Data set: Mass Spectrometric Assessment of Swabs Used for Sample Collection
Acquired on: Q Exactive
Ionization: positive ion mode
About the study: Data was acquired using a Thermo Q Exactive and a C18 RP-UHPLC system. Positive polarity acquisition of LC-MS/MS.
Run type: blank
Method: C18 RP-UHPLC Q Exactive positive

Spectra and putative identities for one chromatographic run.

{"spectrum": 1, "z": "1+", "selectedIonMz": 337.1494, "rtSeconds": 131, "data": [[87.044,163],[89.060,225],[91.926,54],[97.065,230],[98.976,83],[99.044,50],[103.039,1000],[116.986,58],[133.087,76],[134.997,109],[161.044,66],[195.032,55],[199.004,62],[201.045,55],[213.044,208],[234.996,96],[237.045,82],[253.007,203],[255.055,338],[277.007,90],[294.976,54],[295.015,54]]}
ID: Ion formula C14H25O9+; adduct and structure open. This ion alone may not settle the call. (p = 0.97).
Annotated peaks: 161.044 C6H9O5+ | 103.039 C4H7O3+ | 99.044 C5H7O2+ | 97.065 C6H9O+ | 89.060 C4H9O2+ | 87.044 C4H7O2+

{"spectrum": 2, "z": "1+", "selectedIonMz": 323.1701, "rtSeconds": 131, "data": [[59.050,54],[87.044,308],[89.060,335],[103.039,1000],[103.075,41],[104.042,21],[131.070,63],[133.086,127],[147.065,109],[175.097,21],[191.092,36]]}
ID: Ion formula C14H27O8+; adduct and structure open. (p = 1.00).
Chance of each structure for C14H26O8 [M+H]+: 1,4,7,10,13,16,19-heptaoxacyclohenicosan-2-one, O=C1COCCOCCOCCOCCOCCOCCO1, p=43% | none of these, p=57%
Annotated peaks: 147.065 C6H11O4+ | 131.070 C6H11O3+ | 103.075 C5H11O2+ | 103.039 C4H7O3+ | 89.060 C4H9O2+ | 87.044 C4H7O2+ | 59.050 C3H7O+

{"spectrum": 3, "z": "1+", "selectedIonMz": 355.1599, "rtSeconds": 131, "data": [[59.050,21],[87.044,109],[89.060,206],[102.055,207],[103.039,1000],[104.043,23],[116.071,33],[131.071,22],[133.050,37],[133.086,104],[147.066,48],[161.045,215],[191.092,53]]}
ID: Ion C14H27O10+, likely [M+H]+ of C14H26O10; structure open. (p = 0.99).
Annotated peaks: 191.092 C8H15O5+ | 161.045 C6H9O5+ | 147.066 C6H11O4+ | 103.039 C4H7O3+ | 89.060 C4H9O2+ | 87.044 C4H7O2+

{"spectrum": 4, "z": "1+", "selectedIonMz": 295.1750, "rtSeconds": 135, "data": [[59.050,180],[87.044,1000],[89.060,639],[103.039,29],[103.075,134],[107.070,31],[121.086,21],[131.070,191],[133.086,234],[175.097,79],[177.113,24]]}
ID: Ion C13H27O7+, likely [M+H]+ of C13H26O7; structure open. (p = 0.73).
Chance of each structure for C13H26O7 [M+H]+: COCCOCCOCCOCCOCCC(=O)OC, p=18% | none of these, p=82%
Annotated peaks: 175.097 C8H15O4+ | 131.070 C6H11O3+ | 103.075 C5H11O2+ | 89.060 C4H9O2+ | 87.044 C4H7O2+ | 59.050 C3H7O+

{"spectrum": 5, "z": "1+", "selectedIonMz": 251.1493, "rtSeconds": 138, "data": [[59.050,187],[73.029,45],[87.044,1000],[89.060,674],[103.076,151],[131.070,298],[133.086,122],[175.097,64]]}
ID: Ion C11H23O6+, likely [M+H]+ of C11H22O6; structure open. (p = 0.98).
Chance of each structure for C11H22O6 [M+H]+: methyl 3-[2-[2-(2-methoxyethoxy)ethoxy]ethoxy]propanoate, COCCOCCOCCOCCC(=O)OC, p=11% | none of these, p=89%
Annotated peaks: 175.097 C8H15O4+ | 131.070 C6H11O3+ | 103.076 C5H11O2+ | 89.060 C4H9O2+ | 87.044 C4H7O2+ | 73.029 C3H5O2+ | 59.050 C3H7O+

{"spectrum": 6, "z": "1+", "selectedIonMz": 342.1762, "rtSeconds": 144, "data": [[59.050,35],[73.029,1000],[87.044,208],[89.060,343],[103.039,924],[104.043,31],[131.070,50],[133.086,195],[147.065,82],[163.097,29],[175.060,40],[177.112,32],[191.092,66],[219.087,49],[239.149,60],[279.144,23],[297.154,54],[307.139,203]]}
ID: Ion C13H28NO9+, likely [M+NH4]+ of C13H24O9; structure open. (p = 0.97).
Chance of each structure for C13H24O9 [M+NH4]+: O=COCCOCCOCCOCCOCCOCC(=O)O (in silico), p=9% | O=COC(=O)COCCOCCOCCOCCOCCO (in silico), p=6% | none of these, p=85%
Annotated peaks: 307.139 C13H23O8+ | 297.154 C12H25O8+ | 239.149 C10H23O6+ | 191.092 C8H15O5+ | 175.060 C7H11O5+ | 147.065 C6H11O4+ | 131.070 C6H11O3+ | 103.039 C4H7O3+ | 89.060 C4H9O2+ | 87.044 C4H7O2+ | 73.029 C3H5O2+

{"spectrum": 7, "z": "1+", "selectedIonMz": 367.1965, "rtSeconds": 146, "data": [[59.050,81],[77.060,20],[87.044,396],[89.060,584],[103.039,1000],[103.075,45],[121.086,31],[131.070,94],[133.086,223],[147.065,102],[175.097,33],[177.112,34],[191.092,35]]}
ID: Ion C16H31O9+, likely [M+H]+ of C16H30O9; structure open. (p = 0.93).
Chance of each structure for C16H30O9 [M+H]+: O=C1COCCOCCOCCOCCOCCOCCOCCO1 (in silico), p=17% | none of these, p=83%
Annotated peaks: 147.065 C6H11O4+ | 131.070 C6H11O3+ | 103.075 C5H11O2+ | 103.039 C4H7O3+ | 89.060 C4H9O2+ | 87.044 C4H7O2+ | 59.050 C3H7O+

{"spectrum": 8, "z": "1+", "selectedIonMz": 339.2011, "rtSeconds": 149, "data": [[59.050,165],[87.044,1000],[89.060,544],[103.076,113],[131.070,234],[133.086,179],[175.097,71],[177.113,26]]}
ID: Ion C15H31O8+, likely [M+H]+ of C15H30O8; structure open. (p = 0.92).
Chance of each structure for C15H30O8 [M+H]+: COCCOCCOCCOCCOCCOCCC(=O)OC, p=32% | none of these, p=68%
Annotated peaks: 175.097 C8H15O4+ | 131.070 C6H11O3+ | 103.076 C5H11O2+ | 89.060 C4H9O2+ | 87.044 C4H7O2+ | 59.050 C3H7O+

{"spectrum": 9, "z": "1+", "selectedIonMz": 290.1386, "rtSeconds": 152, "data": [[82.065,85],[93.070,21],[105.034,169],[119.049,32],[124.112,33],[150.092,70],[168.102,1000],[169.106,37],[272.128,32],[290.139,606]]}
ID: [M+H]+ of Benzoylecgonine (C16H19NO4); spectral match. CN1C2CCC1C(C(=O)O)C(OC(=O)c1ccccc1)C2 No standard was run, so an isomer is possible. Class: Benzenoids / Benzene and substituted derivatives.
Annotated peaks: 290.139 precursor | 272.128 C16H18NO3+ | 168.102 C9H14NO2+ from *C1CC2CCC(C1C(=O)O)N2C | 150.092 C9H12NO+ | 124.112 C8H14N+ | 119.049 C8H7O+ | 105.034 C7H5O+ benzoyl | 93.070 C7H9+ | 82.065 C5H8N+

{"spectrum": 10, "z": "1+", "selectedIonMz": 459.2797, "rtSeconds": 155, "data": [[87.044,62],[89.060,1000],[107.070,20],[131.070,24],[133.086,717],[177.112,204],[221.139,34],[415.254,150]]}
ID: Tentative: decaethylene glycol (C20H42O11, [M+H]+), OCCOCCOCCOCCOCCOCCOCCOCCOCCOCCO, or a close isomer.
Annotated peaks: 415.254 C18H39O10+ | 221.139 C10H21O5+ | 131.070 C6H11O3+ | 107.070 C4H11O3+ | 89.060 C4H9O2+ | 87.044 C4H7O2+

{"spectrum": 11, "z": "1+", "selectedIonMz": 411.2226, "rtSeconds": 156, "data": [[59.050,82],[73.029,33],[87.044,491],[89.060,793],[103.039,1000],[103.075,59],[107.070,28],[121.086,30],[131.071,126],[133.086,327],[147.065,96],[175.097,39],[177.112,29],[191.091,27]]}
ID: Ion C18H35O10+, likely [M+H]+ of C18H34O10; structure open. (p = 0.91).
Chance of each structure for C18H34O10 [M+H]+: O=C1COCCOCCOCCOCCOCCOCCOCCOCCO1 (in silico), p=15% | none of these, p=85%
Annotated peaks: 147.065 C6H11O4+ | 131.071 C6H11O3+ | 103.075 C5H11O2+ | 103.039 C4H7O3+ | 89.060 C4H9O2+ | 87.044 C4H7O2+ | 59.050 C3H7O+

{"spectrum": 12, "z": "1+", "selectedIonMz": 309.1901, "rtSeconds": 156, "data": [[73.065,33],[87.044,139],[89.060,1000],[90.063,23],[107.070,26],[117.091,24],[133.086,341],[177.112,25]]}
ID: Ion C14H29O7+, likely [M+H]+ of C14H28O7; structure open. (p = 0.91).
Chance of each structure: 21-Crown-7, C1COCCOCCOCCOCCOCCOCCO1 as [M+H]+, p=41% | heptaethylene glycol, OCCOCCOCCOCCOCCOCCOCCO as [M+H-H2O]+, p=40% | none of these, p=19%
Annotated peaks: 89.060 C4H9O2+ | 87.044 C4H7O2+

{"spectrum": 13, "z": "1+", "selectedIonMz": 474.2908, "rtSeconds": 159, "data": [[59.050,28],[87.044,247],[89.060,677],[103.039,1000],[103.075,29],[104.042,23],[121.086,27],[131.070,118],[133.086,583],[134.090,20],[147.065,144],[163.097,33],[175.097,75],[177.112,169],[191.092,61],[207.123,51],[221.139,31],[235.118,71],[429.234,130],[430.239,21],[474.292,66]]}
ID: Ion C20H44NO11+, likely [M+NH4]+ of C20H40O11; structure open. (p = 0.98).
Chance of each structure for C20H40O11 [M+NH4]+: CCOC(=O)COCCOCCOCCOCCOCCOCCOCCOCCO (in silico), p=19% | none of these, p=81%
Annotated peaks: 474.292 precursor | 429.234 C18H37O11+ | 235.118 C10H19O6+ | 207.123 C9H19O5+ | 191.092 C8H15O5+ | 175.097 C8H15O4+ | 147.065 C6H11O4+ | 131.070 C6H11O3+ | 103.039 C4H7O3+ | 89.060 C4H9O2+ | 87.044 C4H7O2+

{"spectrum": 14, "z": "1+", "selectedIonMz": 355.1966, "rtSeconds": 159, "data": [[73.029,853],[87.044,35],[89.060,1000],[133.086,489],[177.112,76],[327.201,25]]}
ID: Ion C15H31O9+, likely [M+H]+ of C15H30O9; structure open. Class: Carboxylic acids and derivatives. (p = 0.98).
Chance of each structure for C15H30O9 [M+H]+: O=COCCOCCOCCOCCOCCOCCOCCO (in silico), p=22% | none of these, p=78%
Annotated peaks: 89.060 C4H9O2+ | 73.029 C3H5O2+

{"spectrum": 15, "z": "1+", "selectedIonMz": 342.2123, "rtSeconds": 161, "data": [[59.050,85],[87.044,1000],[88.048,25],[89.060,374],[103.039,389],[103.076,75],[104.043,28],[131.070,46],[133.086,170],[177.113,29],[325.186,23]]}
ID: Ion C14H32NO8+, likely [M+NH4]+ of C14H28O8; structure open. (p = 0.99).
Chance of each structure for C14H28O8 [M+NH4]+: COCCOCCOCCOCCOCCOCC(=O)OC, p=19% | formylmethyl hexaethylene glycol, O=CCOCCOCCOCCOCCOCCOCCO, p=4% | COC(=O)CCOCCOCCOCCOCCOCCO, p=4% | none of these, p=73%
Annotated peaks: 131.070 C6H11O3+ | 103.076 C5H11O2+ | 103.039 C4H7O3+ | 89.060 C4H9O2+ | 87.044 C4H7O2+ | 59.050 C3H7O+

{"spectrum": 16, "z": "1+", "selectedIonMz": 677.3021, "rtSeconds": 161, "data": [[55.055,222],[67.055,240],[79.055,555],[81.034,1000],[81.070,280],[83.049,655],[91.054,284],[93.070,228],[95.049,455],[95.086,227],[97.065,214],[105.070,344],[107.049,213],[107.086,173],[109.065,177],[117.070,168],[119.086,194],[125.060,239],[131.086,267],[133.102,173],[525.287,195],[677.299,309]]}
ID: Level 4: C31H48O16 | [M+H]+.
Annotated peaks: 677.299 precursor | 131.086 C10H11+ | 125.060 C7H9O2+ | 119.086 C9H11+ | 117.070 C9H9+ | 109.065 C7H9O+ | 107.086 C8H11+ | 107.049 C7H7O+ | 105.070 C8H9+ | 97.065 C6H9O+ | 95.086 C7H11+ | 95.049 C6H7O+ | 93.070 C7H9+ | 91.054 C7H7+ | 83.049 C5H7O+ | 81.070 C6H9+ | 81.034 C5H5O+ | 79.055 C6H7+ | 67.055 C5H7+ | 55.055 C4H7+

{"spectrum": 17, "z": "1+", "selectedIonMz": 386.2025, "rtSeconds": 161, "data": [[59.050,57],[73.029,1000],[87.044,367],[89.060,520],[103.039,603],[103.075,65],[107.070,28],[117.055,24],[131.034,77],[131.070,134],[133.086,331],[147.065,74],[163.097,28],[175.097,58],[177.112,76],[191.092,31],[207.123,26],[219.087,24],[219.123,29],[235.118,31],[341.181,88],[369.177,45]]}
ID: Ion C15H32NO10+, likely [M+NH4]+ of C15H28O10; structure open. (p = 0.94).
Annotated peaks: 369.177 C15H29O10+ | 341.181 C14H29O9+ | 175.097 C8H15O4+ | 147.065 C6H11O4+ | 131.070 C6H11O3+ | 131.034 C5H7O4+ | 103.075 C5H11O2+ | 103.039 C4H7O3+ | 89.060 C4H9O2+ | 87.044 C4H7O2+ | 73.029 C3H5O2+ | 59.050 C3H7O+

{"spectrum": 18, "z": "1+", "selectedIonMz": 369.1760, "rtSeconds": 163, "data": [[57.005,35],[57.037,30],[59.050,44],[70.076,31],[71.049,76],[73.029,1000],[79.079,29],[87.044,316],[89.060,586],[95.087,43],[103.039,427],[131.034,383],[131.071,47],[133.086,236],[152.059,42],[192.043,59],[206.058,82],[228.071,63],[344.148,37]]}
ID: Ion C15H29O10+, likely [M+H]+ of C15H28O10; structure open. (p = 0.95).
Annotated peaks: 131.071 C6H11O3+ | 131.034 C5H7O4+ | 103.039 C4H7O3+ | 95.087 C7H11+ | 89.060 C4H9O2+ | 87.044 C4H7O2+ | 73.029 C3H5O2+ | 71.049 C4H7O+ | 59.050 C3H7O+

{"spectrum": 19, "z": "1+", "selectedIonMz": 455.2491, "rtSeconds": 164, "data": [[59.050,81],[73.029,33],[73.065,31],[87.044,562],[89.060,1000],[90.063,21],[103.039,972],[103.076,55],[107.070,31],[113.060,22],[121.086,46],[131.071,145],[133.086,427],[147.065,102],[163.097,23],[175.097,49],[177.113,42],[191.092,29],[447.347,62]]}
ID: Ion formula C20H39O11+; adduct and structure open. (p = 0.99).
Chance of each structure for C20H38O11 [M+H]+: O=C1COCCOCCOCCOCCOCCOCCOCCOCCOCCO1 (in silico), p=13% | COC(=O)CCOCCOCCOCCOCCOCCOCCOCCC(=O)OC, p=9% | none of these, p=78%
Annotated peaks: 175.097 C8H15O4+ | 147.065 C6H11O4+ | 131.071 C6H11O3+ | 121.086 C5H13O3+ | 103.076 C5H11O2+ | 103.039 C4H7O3+ | 89.060 C4H9O2+ | 87.044 C4H7O2+ | 59.050 C3H7O+

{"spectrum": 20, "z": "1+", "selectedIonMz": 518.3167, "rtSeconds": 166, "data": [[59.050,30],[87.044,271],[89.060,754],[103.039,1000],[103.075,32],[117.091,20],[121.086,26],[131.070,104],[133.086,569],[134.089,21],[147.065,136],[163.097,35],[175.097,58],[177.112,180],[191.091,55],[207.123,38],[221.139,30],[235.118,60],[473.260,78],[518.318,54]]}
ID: Ion C22H48NO12+, likely [M+NH4]+ of C22H44O12; structure open. Class: Carboxylic acids and derivatives. (p = 0.94).
Chance of each structure for C22H44O12 [M+NH4]+: CCOC(=O)COCCOCCOCCOCCOCCOCCOCCOCCOCCO (in silico), p=20% | COC(=O)CCOCCOCCOCCOCCOCCOCCOCCOCCOCCO, p=3% | none of these, p=77%
Annotated peaks: 518.318 precursor | 473.260 C20H41O12+ | 235.118 C10H19O6+ | 191.091 C8H15O5+ | 175.097 C8H15O4+ | 147.065 C6H11O4+ | 131.070 C6H11O3+ | 103.039 C4H7O3+ | 89.060 C4H9O2+ | 87.044 C4H7O2+
